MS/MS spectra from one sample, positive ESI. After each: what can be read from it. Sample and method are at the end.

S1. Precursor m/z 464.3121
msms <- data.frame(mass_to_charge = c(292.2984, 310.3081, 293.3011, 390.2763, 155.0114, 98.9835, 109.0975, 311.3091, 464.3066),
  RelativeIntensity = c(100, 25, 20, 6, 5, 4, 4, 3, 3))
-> Lipid LPE O-18:2 (C23H46NO6P, [M+H]+), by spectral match. The chain is known only by its carbons and double bonds. RT = 7.0 min.
Peaks:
- m/z 292.2984 C20H38N+ loss of C3H9O6P
- m/z 390.2763 C20H41NO4P+ loss of C3H6O2

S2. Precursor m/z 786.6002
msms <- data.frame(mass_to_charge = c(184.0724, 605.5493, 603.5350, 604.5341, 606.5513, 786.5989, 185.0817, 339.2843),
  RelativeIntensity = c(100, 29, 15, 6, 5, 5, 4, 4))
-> Level 3: PC 36:2 | C44H84NO8P | [M+H]+. RT = 7.0 min.
Peaks:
- m/z 603.5350 C39H71O4+ loss of C5H14NO4P
- m/z 605.5493 C39H73O4+ loss of C5H12NO4P
- m/z 786.5989 C44H85NO8P+ (precursor)

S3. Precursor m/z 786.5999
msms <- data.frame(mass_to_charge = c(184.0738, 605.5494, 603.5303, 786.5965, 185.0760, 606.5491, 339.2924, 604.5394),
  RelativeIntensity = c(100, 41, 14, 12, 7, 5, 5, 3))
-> Lipid: PC 36:2 (C44H84NO8P, [M+H]+). RT = 7.1 min.
Peaks:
- m/z 603.5303 C39H71O4+ loss of C5H14NO4P
- m/z 605.5494 C39H73O4+ loss of C5H12NO4P
- m/z 786.5965 C44H85NO8P+ (precursor)

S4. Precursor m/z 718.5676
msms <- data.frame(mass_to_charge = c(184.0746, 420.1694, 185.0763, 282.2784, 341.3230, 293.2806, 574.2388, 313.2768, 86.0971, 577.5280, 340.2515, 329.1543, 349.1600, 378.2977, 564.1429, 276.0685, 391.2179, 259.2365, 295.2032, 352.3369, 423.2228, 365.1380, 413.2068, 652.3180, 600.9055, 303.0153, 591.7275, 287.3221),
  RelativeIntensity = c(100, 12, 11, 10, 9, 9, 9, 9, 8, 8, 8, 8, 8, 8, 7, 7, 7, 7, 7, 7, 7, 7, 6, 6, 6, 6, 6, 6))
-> [M+H]+ of PC O-32:1, C40H80NO7P (rule-based lipid annotation). Sum composition; the individual chains are not resolved. RT = 7.2 min.
Peaks:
- m/z 86.0971 C5H12N+
- m/z 282.2784 C18H36NO+
- m/z 295.2032 C14H32O4P+
- m/z 577.5280 C34H74O4P+ loss of C6H7NO3

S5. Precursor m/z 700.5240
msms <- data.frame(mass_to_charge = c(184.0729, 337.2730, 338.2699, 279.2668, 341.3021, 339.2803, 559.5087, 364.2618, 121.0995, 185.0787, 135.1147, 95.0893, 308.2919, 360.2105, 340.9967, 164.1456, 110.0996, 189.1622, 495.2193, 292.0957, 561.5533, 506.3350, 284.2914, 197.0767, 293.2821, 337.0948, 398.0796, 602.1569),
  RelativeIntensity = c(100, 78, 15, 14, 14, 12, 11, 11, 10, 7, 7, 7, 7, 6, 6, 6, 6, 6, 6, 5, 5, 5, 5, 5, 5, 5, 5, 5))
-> Tentative composition C39H75NO7P+. Likely class: Glycerophospholipids. Confidence 0.55. RT = 7.3 min.
Peaks:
- m/z 279.2668 C19H35O+
- m/z 293.2821 C20H37O+
- m/z 337.2730 C21H37O3+
- m/z 338.2699 C20H36NO3+
- m/z 559.5087 C37H67O3+ loss of C2H8NO4P

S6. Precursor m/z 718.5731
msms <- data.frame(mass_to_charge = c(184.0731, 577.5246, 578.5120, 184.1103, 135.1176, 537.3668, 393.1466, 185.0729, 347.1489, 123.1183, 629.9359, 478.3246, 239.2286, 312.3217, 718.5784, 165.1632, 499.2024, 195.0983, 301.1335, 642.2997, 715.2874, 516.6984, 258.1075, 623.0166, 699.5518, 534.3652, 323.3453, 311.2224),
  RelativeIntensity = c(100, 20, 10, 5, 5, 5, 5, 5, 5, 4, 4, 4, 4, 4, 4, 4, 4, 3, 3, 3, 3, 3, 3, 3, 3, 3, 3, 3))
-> Level 3: PC O-32:1 | C40H80NO7P | [M+H]+. RT = 7.5 min.
Peaks:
- m/z 184.1103 C6H19NO3P+
- m/z 578.5120 C36H68NO4+ loss of C4H13O3P
- m/z 718.5784 C40H81NO7P+ (precursor)

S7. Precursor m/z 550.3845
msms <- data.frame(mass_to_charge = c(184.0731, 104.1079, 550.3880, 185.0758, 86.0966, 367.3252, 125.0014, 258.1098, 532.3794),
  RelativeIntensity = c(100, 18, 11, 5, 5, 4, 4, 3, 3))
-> Lipid: LPC 20:1 (C28H56NO7P, [M+H]+). RT = 7.5 min.
Peaks:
- m/z 86.0966 C5H12N+
- m/z 550.3880 C28H57NO7P+ (precursor)

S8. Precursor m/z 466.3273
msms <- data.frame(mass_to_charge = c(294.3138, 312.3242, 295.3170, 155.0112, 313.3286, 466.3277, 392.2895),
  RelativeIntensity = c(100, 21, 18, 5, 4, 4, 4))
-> The ion is C23H49NO6P+. Confidence 1.00. RT = 7.6 min.
Peaks:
- m/z 294.3138 C20H40N+ loss of C3H9O6P
- m/z 312.3242 C20H42NO+ loss of C3H7O5P
- m/z 466.3277 C23H49NO6P+ (precursor)

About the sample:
Organism: Homo sapiens
MS platform: maXis
Clinical group: cystic fibrosis
Method: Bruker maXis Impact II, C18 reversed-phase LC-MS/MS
Extract: ethyl acetate and methanol
Material: sputum
Data set: Longitudinal CF Sputum Samples
Tags: Cystic Fibrosis
Accession: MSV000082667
